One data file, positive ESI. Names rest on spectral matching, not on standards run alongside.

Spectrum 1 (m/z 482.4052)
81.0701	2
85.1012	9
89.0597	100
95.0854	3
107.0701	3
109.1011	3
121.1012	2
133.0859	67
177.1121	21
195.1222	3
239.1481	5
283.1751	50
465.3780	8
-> Likely formula C25H52O7 ([M+NH4]+, ion C25H56NO7+). Likely class: Organooxygen compounds. It comes off at 11.1 min.
Peaks: 465.3780 = C25H53O7+ loss of NH3 | 283.1751 = C12H27O7+ loss of C13H29N | 239.1481 = C10H23O6+ | 85.1012 = C6H13+
Candidates for C25H52O7 [M+NH4]+, with the chance of each: CCCCCCCCCCCCCOCCOCCOCCOCCOCCOCCO, p=0.28 | CCCCCCCCCCCC(C)OCCOCCOCCOCCOCCOCCO (in silico), p=0.06 | something else, p=0.66

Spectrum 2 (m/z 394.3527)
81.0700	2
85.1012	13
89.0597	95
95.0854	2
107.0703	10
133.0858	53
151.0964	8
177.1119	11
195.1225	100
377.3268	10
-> Likely formula C21H44O5 ([M+NH4]+, ion C21H48NO5+). Likely class: Organooxygen compounds. It comes off at 11.1 min.
Peaks: 377.3268 = C21H45O5+ loss of NH3 | 195.1225 = C8H19O5+ loss of C13H29N | 151.0964 = C6H15O4+ | 107.0703 = C4H11O3+ | 85.1012 = C6H13+
Candidates for C21H44O5 [M+NH4]+, with the chance of each: 2-[2-[2-(2-tridecoxyethoxy)ethoxy]ethoxy]ethanol, CCCCCCCCCCCCCOCCOCCOCCOCCO, p=0.13 | 2-[2-[2-(2-tridecan-7-yloxyethoxy)ethoxy]ethoxy]ethanol, CCCCCCC(CCCCCC)OCCOCCOCCOCCO, p=0.06 | CCCCCCCCCCCC(C)OCCOCCOCCOCCO (in silico), p=0.04 | something else, p=0.77

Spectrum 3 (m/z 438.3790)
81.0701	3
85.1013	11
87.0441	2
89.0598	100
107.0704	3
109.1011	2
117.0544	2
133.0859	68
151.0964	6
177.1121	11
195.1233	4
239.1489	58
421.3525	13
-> Likely formula C23H48O6 ([M+NH4]+, ion C23H52NO6+). Likely class: Organooxygen compounds. It comes off at 11.1 min.
Peaks: 421.3525 = C23H49O6+ loss of NH3 | 239.1489 = C10H23O6+ loss of C13H29N | 151.0964 = C6H15O4+ | 85.1013 = C6H13+
Candidates for C23H48O6 [M+NH4]+, with the chance of each: 2-[2-[2-[2-(2-tridecoxyethoxy)ethoxy]ethoxy]ethoxy]ethanol, CCCCCCCCCCCCCOCCOCCOCCOCCOCCO, p=0.30 | something else, p=0.70

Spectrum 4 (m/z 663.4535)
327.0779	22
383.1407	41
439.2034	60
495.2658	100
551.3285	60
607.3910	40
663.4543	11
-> Putatively Tris(2,4-di-tert-butylphenyl)phosphate (C42H63O4P, [M+H]+): P(=O)(Oc1ccc(C(C)(C)C)cc1C(C)(C)C)(Oc1ccc(C(C)(C)C)cc1C(C)(C)C)Oc1ccc(C(C)(C)C)cc1C(C)(C)C. (Organic phosphoric acids and derivatives). It comes off at 11.2 min.
Peaks: 663.4543 = C42H64O4P+ precursor | 607.3910 = C38H56O4P+ loss of C4H8 | 551.3285 = C34H48O4P+ loss of C8H16 | 495.2658 = C30H40O4P+ loss of C12H24 | 439.2034 = C26H32O4P+ | 383.1407 = C22H24O4P+

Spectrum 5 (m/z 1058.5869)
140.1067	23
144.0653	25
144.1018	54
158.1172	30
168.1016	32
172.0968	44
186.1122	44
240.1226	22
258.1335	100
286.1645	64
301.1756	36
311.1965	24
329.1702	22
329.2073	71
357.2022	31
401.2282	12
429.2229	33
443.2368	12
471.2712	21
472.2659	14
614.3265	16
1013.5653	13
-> Likely formula C49H80N6O18 ([M+NH4]+, ion C49H84N7O18+). Likely class: Peptidomimetics. It comes off at 11.2 min.
Peaks: 1013.5653 = C48H81N6O17+ loss of CH3NO | 443.2368 = C33H31O+ | 429.2229 = C20H33N2O8+ | 329.1702 = C15H25N2O6+ | 311.1965 = C16H27N2O4+ | 301.1756 = C14H25N2O5+ | 286.1645 = C14H24NO5+ | 258.1335 = C12H20NO5+ | 240.1226 = C12H18NO4+ | 186.1122 = C9H16NO3+ | 172.0968 = C8H14NO3+ | 168.1016 = C9H14NO2+ | 158.1172 = C8H16NO2+ | 144.1018 = C7H14NO2+ | 144.0653 = C6H10NO3+ | 140.1067 = C8H14NO+

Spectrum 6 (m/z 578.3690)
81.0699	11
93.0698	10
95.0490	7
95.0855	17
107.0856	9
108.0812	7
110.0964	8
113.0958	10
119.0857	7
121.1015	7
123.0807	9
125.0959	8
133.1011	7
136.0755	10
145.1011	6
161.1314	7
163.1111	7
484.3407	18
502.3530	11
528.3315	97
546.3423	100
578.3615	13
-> Ion formula C32H52NO8+; adduct and structure open. It comes off at 11.2 min.
Peaks: 546.3423 = C31H48NO7+ loss of CH4O | 528.3315 = C31H46NO6+ loss of CH6O2 | 502.3530 = C30H48NO5+ loss of C2H4O3 | 484.3407 = C30H46NO4+ loss of C2H6O4 | 163.1111 = C11H15O+ | 161.1314 = C12H17+ | 136.0755 = C8H10NO+ | 125.0959 = C8H13O+ | 119.0857 = C9H11+ | 113.0958 = C7H13O+ | 110.0964 = C7H12N+ | 108.0812 = C7H10N+ | 107.0856 = C8H11+ | 95.0855 = C7H11+ | 95.0490 = C6H7O+ | 93.0698 = C7H9+ | 81.0699 = C6H9+

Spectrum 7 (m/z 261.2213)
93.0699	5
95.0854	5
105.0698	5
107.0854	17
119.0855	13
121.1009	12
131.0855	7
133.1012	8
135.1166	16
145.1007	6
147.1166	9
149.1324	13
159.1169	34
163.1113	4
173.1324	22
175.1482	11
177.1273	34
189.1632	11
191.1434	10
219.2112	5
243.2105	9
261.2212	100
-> Ion formula C18H29O+; adduct and structure open. It comes off at 11.2 min.
Peaks: 261.2212 = C18H29O+ precursor | 243.2105 = C18H27+ loss of H2O | 219.2112 = C16H27+ loss of C2H2O | 191.1434 = C13H19O+ loss of C5H10 | 189.1632 = C14H21+ loss of C4H8O | 177.1273 = C12H17O+ loss of C6H12 | 175.1482 = C13H19+ loss of C5H10O | 173.1324 = C13H17+ loss of C5H12O | 163.1113 = C11H15O+ loss of C7H14 | 159.1169 = C12H15+ loss of C6H14O | 149.1324 = C11H17+ loss of C7H12O | 147.1166 = C11H15+ loss of C7H14O | 135.1166 = C10H15+ loss of C8H14O | 131.0855 = C10H11+ loss of C8H18O | 119.0855 = C9H11+ loss of C9H18O | 107.0854 = C8H11+ loss of C10H18O | 105.0698 = C8H9+ loss of C10H20O | 95.0854 = C7H11+ loss of C11H18O | 93.0699 = C7H9+ loss of C11H20O

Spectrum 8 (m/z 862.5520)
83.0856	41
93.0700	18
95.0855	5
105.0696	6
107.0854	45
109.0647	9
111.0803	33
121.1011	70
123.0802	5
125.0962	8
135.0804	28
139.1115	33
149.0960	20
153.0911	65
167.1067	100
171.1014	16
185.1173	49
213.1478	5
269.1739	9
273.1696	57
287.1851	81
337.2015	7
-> Ion formula C44H80NO15+; adduct and structure open. It comes off at 11.4 min.
Peaks: 337.2015 = C19H29O5+ | 287.1851 = C15H27O5+ | 273.1696 = C14H25O5+ | 269.1739 = C15H25O4+ | 213.1478 = C12H21O3+ | 185.1173 = C10H17O3+ | 171.1014 = C9H15O3+ | 167.1067 = C10H15O2+ | 153.0911 = C9H13O2+ | 149.0960 = C10H13O+ | 139.1115 = C9H15O+ | 135.0804 = C9H11O+ | 125.0962 = C8H13O+ | 111.0803 = C7H11O+ | 109.0647 = C7H9O+ | 107.0854 = C8H11+ | 105.0696 = C8H9+ | 95.0855 = C7H11+ | 93.0700 = C7H9+ | 83.0856 = C6H11+

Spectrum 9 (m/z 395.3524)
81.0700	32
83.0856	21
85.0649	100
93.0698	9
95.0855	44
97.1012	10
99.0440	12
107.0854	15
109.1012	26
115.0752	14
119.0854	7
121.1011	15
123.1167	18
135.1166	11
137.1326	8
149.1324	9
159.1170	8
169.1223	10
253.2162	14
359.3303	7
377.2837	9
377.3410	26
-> Ion formula C25H47O3+; adduct and structure open. It comes off at 11.5 min.
Peaks: 377.3410 = C25H45O2+ loss of H2O | 359.3303 = C25H43O+ loss of 2 H2O | 253.2162 = C16H29O2+ loss of C9H18O | 169.1223 = C10H17O2+ | 159.1170 = C12H15+ | 149.1324 = C11H17+ | 137.1326 = C10H17+ | 135.1166 = C10H15+ | 123.1167 = C9H15+ | 119.0854 = C9H11+ | 115.0752 = C6H11O2+ | 109.1012 = C8H13+ | 107.0854 = C8H11+ | 99.0440 = C5H7O2+ | 97.1012 = C7H13+ | 95.0855 = C7H11+ | 93.0698 = C7H9+ | 85.0649 = C5H9O+ | 83.0856 = C6H11+ | 81.0700 = C6H9+

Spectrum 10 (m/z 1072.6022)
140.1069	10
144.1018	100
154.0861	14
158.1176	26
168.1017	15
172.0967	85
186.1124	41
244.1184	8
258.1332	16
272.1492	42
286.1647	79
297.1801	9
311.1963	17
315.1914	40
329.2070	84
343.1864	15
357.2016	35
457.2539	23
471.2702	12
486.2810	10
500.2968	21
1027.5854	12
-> Likely formula C50H82N6O18 ([M+NH4]+, ion C50H86N7O18+). Likely class: Peptidomimetics. It comes off at 11.5 min.
Peaks: 457.2539 = C22H37N2O8+ | 357.2016 = C17H29N2O6+ | 343.1864 = C16H27N2O6+ | 329.2070 = C16H29N2O5+ | 315.1914 = C15H27N2O5+ | 311.1963 = C16H27N2O4+ | 297.1801 = C15H25N2O4+ | 286.1647 = C14H24NO5+ | 272.1492 = C13H22NO5+ | 258.1332 = C12H20NO5+ | 186.1124 = C9H16NO3+ | 172.0967 = C8H14NO3+ | 168.1017 = C9H14NO2+ | 158.1176 = C8H16NO2+ | 154.0861 = C8H12NO2+ | 144.1018 = C7H14NO2+ | 140.1069 = C8H14NO+

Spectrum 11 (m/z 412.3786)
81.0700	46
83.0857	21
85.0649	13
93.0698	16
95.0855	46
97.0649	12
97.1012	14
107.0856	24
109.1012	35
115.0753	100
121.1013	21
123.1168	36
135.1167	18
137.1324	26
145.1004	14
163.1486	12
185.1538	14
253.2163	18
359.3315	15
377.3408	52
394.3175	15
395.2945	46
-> Likely formula C25H46O3 ([M+NH4]+, ion C25H50NO3+). It comes off at 11.5 min.
Peaks: 377.3408 = C25H45O2+ loss of H2O + NH3 | 359.3315 = C25H43O+ loss of 2 H2O + NH3 | 253.2163 = C16H29O2+ loss of C9H21NO | 185.1538 = C11H21O2+ | 163.1486 = C12H19+ | 137.1324 = C10H17+ | 135.1167 = C10H15+ | 123.1168 = C9H15+ | 115.0753 = C6H11O2+ | 109.1012 = C8H13+ | 107.0856 = C8H11+ | 97.1012 = C7H13+ | 97.0649 = C6H9O+ | 95.0855 = C7H11+ | 93.0698 = C7H9+ | 85.0649 = C5H9O+ | 83.0857 = C6H11+ | 81.0700 = C6H9+

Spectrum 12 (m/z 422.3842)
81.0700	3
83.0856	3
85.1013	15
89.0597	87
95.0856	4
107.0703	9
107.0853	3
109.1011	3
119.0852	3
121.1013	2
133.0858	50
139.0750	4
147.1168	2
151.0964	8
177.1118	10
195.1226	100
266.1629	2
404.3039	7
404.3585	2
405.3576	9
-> Likely formula C23H48O5 ([M+NH4]+, ion C23H52NO5+). Likely class: Organooxygen compounds. It comes off at 11.5 min.
Peaks: 405.3576 = C23H49O5+ loss of NH3 | 195.1226 = C8H19O5+ | 151.0964 = C6H15O4+ | 107.0703 = C4H11O3+ | 95.0856 = C7H11+ | 85.1013 = C6H13+
Candidates for C23H48O5 [M+NH4]+, with the chance of each: 2-[2-[2-(2-pentadecoxyethoxy)ethoxy]ethoxy]ethanol, CCCCCCCCCCCCCCCOCCOCCOCCOCCO, p=0.52 | something else, p=0.48

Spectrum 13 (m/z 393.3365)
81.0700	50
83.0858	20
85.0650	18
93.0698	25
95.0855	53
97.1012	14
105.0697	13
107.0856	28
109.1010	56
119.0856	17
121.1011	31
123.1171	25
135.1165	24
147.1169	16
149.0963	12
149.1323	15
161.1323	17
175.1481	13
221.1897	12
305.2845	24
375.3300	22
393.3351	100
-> Ion formula C25H45O3+; adduct and structure open. It comes off at 11.6 min.
Peaks: 393.3351 = C25H45O3+ precursor | 305.2845 = C21H37O+ loss of C4H8O2 | 221.1897 = C15H25O+ loss of C10H20O2 | 175.1481 = C13H19+ | 161.1323 = C12H17+ | 149.1323 = C11H17+ | 149.0963 = C10H13O+ | 147.1169 = C11H15+ | 135.1165 = C10H15+ | 123.1171 = C9H15+ | 119.0856 = C9H11+ | 109.1010 = C8H13+ | 107.0856 = C8H11+ | 105.0697 = C8H9+ | 97.1012 = C7H13+ | 95.0855 = C7H11+ | 93.0698 = C7H9+ | 85.0650 = C5H9O+ | 83.0858 = C6H11+ | 81.0700 = C6H9+

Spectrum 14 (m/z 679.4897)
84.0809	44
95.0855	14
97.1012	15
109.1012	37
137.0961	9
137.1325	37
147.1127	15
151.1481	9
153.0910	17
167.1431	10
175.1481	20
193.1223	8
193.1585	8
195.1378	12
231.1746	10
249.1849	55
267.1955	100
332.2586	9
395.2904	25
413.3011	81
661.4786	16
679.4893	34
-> Best ion formula, uncertain: C38H67N2O8+. It comes off at 11.8 min.
Peaks: 679.4893 = C38H67N2O8+ precursor | 661.4786 = C38H65N2O7+ loss of H2O | 413.3011 = C22H41N2O5+ | 395.2904 = C22H39N2O4+ | 332.2586 = C21H34NO2+ | 267.1955 = C16H27O3+ | 249.1849 = C16H25O2+ | 231.1746 = C16H23O+ | 195.1378 = C12H19O2+ | 193.1585 = C13H21O+ | 193.1223 = C12H17O2+ | 175.1481 = C13H19+ | 167.1431 = C11H19O+ | 153.0910 = C9H13O2+ | 151.1481 = C11H19+ | 147.1127 = C6H15N2O2+ | 137.1325 = C10H17+ | 137.0961 = C9H13O+ | 109.1012 = C8H13+ | 97.1012 = C7H13+ | 95.0855 = C7H11+ | 84.0809 = C5H10N+

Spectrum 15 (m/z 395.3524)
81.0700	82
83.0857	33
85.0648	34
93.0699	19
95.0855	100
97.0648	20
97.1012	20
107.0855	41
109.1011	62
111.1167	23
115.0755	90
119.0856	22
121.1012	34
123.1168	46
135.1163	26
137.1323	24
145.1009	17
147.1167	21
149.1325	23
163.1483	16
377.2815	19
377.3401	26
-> Best ion formula, uncertain: C25H47O3+. It comes off at 11.8 min.
Peaks: 163.1483 = C12H19+ | 149.1325 = C11H17+ | 147.1167 = C11H15+ | 137.1323 = C10H17+ | 135.1163 = C10H15+ | 123.1168 = C9H15+ | 119.0856 = C9H11+ | 115.0755 = C6H11O2+ | 111.1167 = C8H15+ | 109.1011 = C8H13+ | 107.0855 = C8H11+ | 97.1012 = C7H13+ | 97.0648 = C6H9O+ | 95.0855 = C7H11+ | 93.0699 = C7H9+ | 85.0648 = C5H9O+ | 83.0857 = C6H11+ | 81.0700 = C6H9+

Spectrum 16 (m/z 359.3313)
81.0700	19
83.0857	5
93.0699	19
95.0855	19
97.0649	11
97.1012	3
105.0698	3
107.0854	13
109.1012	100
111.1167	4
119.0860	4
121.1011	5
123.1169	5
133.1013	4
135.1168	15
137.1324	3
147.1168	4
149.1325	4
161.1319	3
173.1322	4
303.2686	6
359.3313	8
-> Ion formula C25H43O+; adduct and structure open. It comes off at 11.8 min.
Peaks: 359.3313 = C25H43O+ precursor | 303.2686 = C21H35O+ loss of C4H8 | 173.1322 = C13H17+ loss of C12H26O | 149.1325 = C11H17+ | 147.1168 = C11H15+ | 135.1168 = C10H15+ | 123.1169 = C9H15+ | 119.0860 = C9H11+ | 109.1012 = C8H13+ | 107.0854 = C8H11+ | 97.0649 = C6H9O+ | 95.0855 = C7H11+ | 93.0699 = C7H9+ | 83.0857 = C6H11+ | 81.0700 = C6H9+

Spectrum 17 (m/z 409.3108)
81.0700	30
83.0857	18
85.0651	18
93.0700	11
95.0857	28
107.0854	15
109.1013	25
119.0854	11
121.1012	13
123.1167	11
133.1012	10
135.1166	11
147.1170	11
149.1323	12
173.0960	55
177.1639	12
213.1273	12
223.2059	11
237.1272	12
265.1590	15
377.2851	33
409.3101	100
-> Ion formula C28H41O2+; adduct and structure open. Likely class: Steroids and steroid derivatives. It comes off at 11.8 min.
Peaks: 409.3101 = C28H41O2+ precursor | 265.1590 = C19H21O+ loss of C9H20O | 237.1272 = C17H17O+ loss of C11H24O | 223.2059 = C15H27O+ loss of C13H14O | 213.1273 = C15H17O+ loss of C13H24O | 177.1639 = C13H21+ | 173.0960 = C12H13O+ | 149.1323 = C11H17+ | 147.1170 = C11H15+ | 135.1166 = C10H15+ | 123.1167 = C9H15+ | 119.0854 = C9H11+ | 109.1013 = C8H13+ | 107.0854 = C8H11+ | 95.0857 = C7H11+ | 93.0700 = C7H9+ | 85.0651 = C5H9O+ | 83.0857 = C6H11+ | 81.0700 = C6H9+

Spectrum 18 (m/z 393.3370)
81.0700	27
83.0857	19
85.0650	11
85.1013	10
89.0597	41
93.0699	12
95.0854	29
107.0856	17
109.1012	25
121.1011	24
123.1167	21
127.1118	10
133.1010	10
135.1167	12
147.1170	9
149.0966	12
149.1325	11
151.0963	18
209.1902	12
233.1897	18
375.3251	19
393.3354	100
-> Ion formula C25H45O3+; adduct and structure open. It comes off at 11.9 min.
Peaks: 393.3354 = C25H45O3+ precursor | 375.3251 = C25H43O2+ loss of H2O | 233.1897 = C16H25O+ loss of C9H20O2 | 209.1902 = C14H25O+ loss of C11H20O2 | 149.1325 = C11H17+ | 149.0966 = C10H13O+ | 147.1170 = C11H15+ | 135.1167 = C10H15+ | 127.1118 = C8H15O+ | 123.1167 = C9H15+ | 109.1012 = C8H13+ | 107.0856 = C8H11+ | 95.0854 = C7H11+ | 93.0699 = C7H9+ | 85.1013 = C6H13+ | 85.0650 = C5H9O+ | 83.0857 = C6H11+ | 81.0700 = C6H9+

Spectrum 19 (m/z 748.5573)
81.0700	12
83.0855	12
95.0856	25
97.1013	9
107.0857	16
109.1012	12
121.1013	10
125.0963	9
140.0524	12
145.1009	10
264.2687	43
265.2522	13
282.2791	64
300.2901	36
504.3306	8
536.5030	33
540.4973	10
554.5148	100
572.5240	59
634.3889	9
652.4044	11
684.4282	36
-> Likely formula C40H77NO11 ([M+H]+, ion C40H78NO11+). Likely class: Sphingolipids. It comes off at 12.1 min.
Peaks: 572.5240 = C34H70NO5+ loss of C6H8O6 | 554.5148 = C34H68NO4+ loss of C6H10O7 | 540.4973 = C33H66NO4+ | 536.5030 = C34H66NO3+ | 300.2901 = C18H38NO2+ | 282.2791 = C18H36NO+ | 265.2522 = C18H33O+ | 264.2687 = C18H34N+ | 125.0963 = C8H13O+ | 109.1012 = C8H13+ | 107.0857 = C8H11+ | 97.1013 = C7H13+ | 95.0856 = C7H11+ | 83.0855 = C6H11+ | 81.0700 = C6H9+
Candidates for C40H77NO11 [M+H]+, with the chance of each: CCCCCCCCCCCCCCC(O)C(=O)NC(COC1OC(C(=O)O)C(O)C(O)C1O)C(O)C(O)CCCCCCCCCCCCCC (in silico), p=0.15 | CCCCCCCCCCCCCCC(O)C(=O)NC(COC1OC(C(=O)O)C(O)C(O)C1O)C(O)C(O)CCCCCCCCCCCC(C)C (in silico), p=0.04 | something else, p=0.81

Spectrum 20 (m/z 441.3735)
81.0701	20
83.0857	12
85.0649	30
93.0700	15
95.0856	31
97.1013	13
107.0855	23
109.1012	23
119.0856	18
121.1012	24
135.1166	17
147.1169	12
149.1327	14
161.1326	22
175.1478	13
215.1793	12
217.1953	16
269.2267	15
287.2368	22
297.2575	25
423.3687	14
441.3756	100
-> [M+H-2H2O]+ of C30H52O4. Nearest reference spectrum Protopanaxatriol, CC(C)=CCCC(C)(O)C1CCC2(C)C1C(O)CC1C3(C)CCC(O)C(C)(C)C3C(O)CC12C; the fit is partial, so an isomer is as likely. Belongs to Lipids and lipid-like molecules > Prenol lipids. It comes off at 12.1 min.
Peaks: 441.3756 = C30H49O2+ precursor | 269.2267 = C20H29+ loss of C10H20O2 | 217.1953 = C16H25+ | 215.1793 = C16H23+ | 175.1478 = C13H19+ | 161.1326 = C12H17+ | 149.1327 = C11H17+ | 147.1169 = C11H15+ | 135.1166 = C10H15+ | 119.0856 = C9H11+ | 109.1012 = C8H13+ | 107.0855 = C8H11+ | 95.0856 = C7H11+ | 93.0700 = C7H9+ | 83.0857 = C6H11+ | 81.0701 = C6H9+

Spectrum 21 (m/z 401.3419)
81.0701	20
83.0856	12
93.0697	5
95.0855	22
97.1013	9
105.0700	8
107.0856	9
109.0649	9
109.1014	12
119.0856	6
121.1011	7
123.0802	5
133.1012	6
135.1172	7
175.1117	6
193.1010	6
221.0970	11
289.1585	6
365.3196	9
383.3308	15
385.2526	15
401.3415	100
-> Likely formula C27H44O2 ([M+H]+, ion C27H45O2+). Likely class: Steroids and steroid derivatives. It comes off at 12.2 min.
Peaks: 401.3415 = C27H45O2+ precursor | 383.3308 = C27H43O+ loss of H2O | 365.3196 = C27H41+ loss of 2 H2O | 175.1117 = C12H15O+ | 135.1172 = C10H15+ | 119.0856 = C9H11+ | 109.1014 = C8H13+ | 109.0649 = C7H9O+ | 107.0856 = C8H11+ | 105.0700 = C8H9+ | 97.1013 = C7H13+ | 95.0855 = C7H11+ | 93.0697 = C7H9+ | 83.0856 = C6H11+ | 81.0701 = C6H9+
Candidates for C27H44O2 [M+H]+, with the chance of each: 7-alpha-hydroxy-4-cholesten-3-one, CC(C)CCCC(C)C1CCC2C3C(O)CC4=CC(=O)CCC4(C)C3CCC12C, p=0.30 | 5alpha-Cholestane-3,6-dione, CC(C)CCCC(C)C1CCC2C3CC(=O)C4CC(=O)CCC4(C)C3CCC12C, p=0.26 | Colestolone, CC(C)CCCC(C)C1CC(=O)C2=C3CCC4CC(O)CCC4(C)C3CCC21C, p=0.04 | something else, p=0.40

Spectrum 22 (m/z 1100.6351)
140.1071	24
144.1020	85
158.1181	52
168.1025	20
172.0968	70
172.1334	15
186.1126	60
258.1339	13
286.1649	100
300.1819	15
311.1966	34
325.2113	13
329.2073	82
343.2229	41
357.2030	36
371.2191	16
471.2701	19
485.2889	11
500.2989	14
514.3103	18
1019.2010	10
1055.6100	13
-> Likely formula C52H86N6O18 ([M+NH4]+, ion C52H90N7O18+). Likely class: Peptidomimetics. It comes off at 12.4 min.
Peaks: 1055.6100 = C51H87N6O17+ loss of CH3NO | 514.3103 = C37H40NO+ | 485.2889 = C29H41O6+ | 371.2191 = C19H27N6O2+ | 357.2030 = C18H25N6O2+ | 325.2113 = C17H29N2O4+ | 311.1966 = C16H27N2O4+ | 300.1819 = C16H22N5O+ | 286.1649 = C14H24NO5+ | 186.1126 = C9H16NO3+ | 172.1334 = C9H18NO2+ | 172.0968 = C8H14NO3+ | 168.1025 = C9H14NO2+ | 158.1181 = C8H16NO2+ | 144.1020 = C7H14NO2+ | 140.1071 = C8H14NO+

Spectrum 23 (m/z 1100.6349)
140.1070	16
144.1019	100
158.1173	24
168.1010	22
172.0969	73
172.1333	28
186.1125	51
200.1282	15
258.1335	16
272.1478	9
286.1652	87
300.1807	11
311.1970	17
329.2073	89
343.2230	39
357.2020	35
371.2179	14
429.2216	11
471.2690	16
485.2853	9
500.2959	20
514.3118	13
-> Likely formula C52H86N6O18 ([M+NH4]+, ion C52H90N7O18+). Likely class: Peptidomimetics. It comes off at 12.5 min.
Peaks: 485.2853 = C24H41N2O8+ | 357.2020 = C17H29N2O6+ | 300.1807 = C15H26NO5+ | 258.1335 = C12H20NO5+ | 200.1282 = C10H18NO3+ | 186.1125 = C9H16NO3+ | 172.1333 = C9H18NO2+ | 172.0969 = C8H14NO3+ | 168.1010 = C9H14NO2+ | 158.1173 = C8H16NO2+ | 144.1019 = C7H14NO2+ | 140.1070 = C8H14NO+

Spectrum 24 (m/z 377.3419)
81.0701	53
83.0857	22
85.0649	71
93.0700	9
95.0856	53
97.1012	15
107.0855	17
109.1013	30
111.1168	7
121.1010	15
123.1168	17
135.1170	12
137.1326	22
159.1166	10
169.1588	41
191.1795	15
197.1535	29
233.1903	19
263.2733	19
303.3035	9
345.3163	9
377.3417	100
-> Best ion formula, uncertain: C25H45O2+. It comes off at 12.6 min.
Peaks: 377.3417 = C25H45O2+ precursor | 303.3035 = C22H39+ loss of C3H6O2 | 263.2733 = C19H35+ loss of C6H10O2 | 233.1903 = C16H25O+ loss of C9H20O | 197.1535 = C12H21O2+ loss of C13H24 | 191.1795 = C14H23+ loss of C11H22O2 | 169.1588 = C11H21O+ | 159.1166 = C12H15+ | 137.1326 = C10H17+ | 135.1170 = C10H15+ | 123.1168 = C9H15+ | 111.1168 = C8H15+ | 109.1013 = C8H13+ | 107.0855 = C8H11+ | 97.1012 = C7H13+ | 95.0856 = C7H11+ | 93.0700 = C7H9+ | 85.0649 = C5H9O+ | 83.0857 = C6H11+ | 81.0701 = C6H9+

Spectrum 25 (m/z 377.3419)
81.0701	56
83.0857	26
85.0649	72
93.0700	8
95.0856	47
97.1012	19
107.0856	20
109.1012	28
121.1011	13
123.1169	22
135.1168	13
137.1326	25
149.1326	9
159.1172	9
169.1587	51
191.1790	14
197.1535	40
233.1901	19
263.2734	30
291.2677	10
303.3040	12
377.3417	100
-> Best ion formula, uncertain: C25H45O2+. It comes off at 12.8 min.
Peaks: 377.3417 = C25H45O2+ precursor | 303.3040 = C22H39+ loss of C3H6O2 | 291.2677 = C20H35O+ loss of C5H10O | 263.2734 = C19H35+ loss of C6H10O2 | 233.1901 = C16H25O+ loss of C9H20O | 197.1535 = C12H21O2+ loss of C13H24 | 191.1790 = C14H23+ loss of C11H22O2 | 169.1587 = C11H21O+ | 159.1172 = C12H15+ | 149.1326 = C11H17+ | 137.1326 = C10H17+ | 135.1168 = C10H15+ | 123.1169 = C9H15+ | 109.1012 = C8H13+ | 107.0856 = C8H11+ | 97.1012 = C7H13+ | 95.0856 = C7H11+ | 93.0700 = C7H9+ | 85.0649 = C5H9O+ | 83.0857 = C6H11+ | 81.0701 = C6H9+

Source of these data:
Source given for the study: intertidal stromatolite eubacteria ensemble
Acquired on: Q Exactive
Sample metadata: setting: stromatolite barrage pool; method: C18 reverse phase, positive ESI, Q Exactive; material: pool water (dissolved organic matter); extract: methanol (100%); site: S7
Title: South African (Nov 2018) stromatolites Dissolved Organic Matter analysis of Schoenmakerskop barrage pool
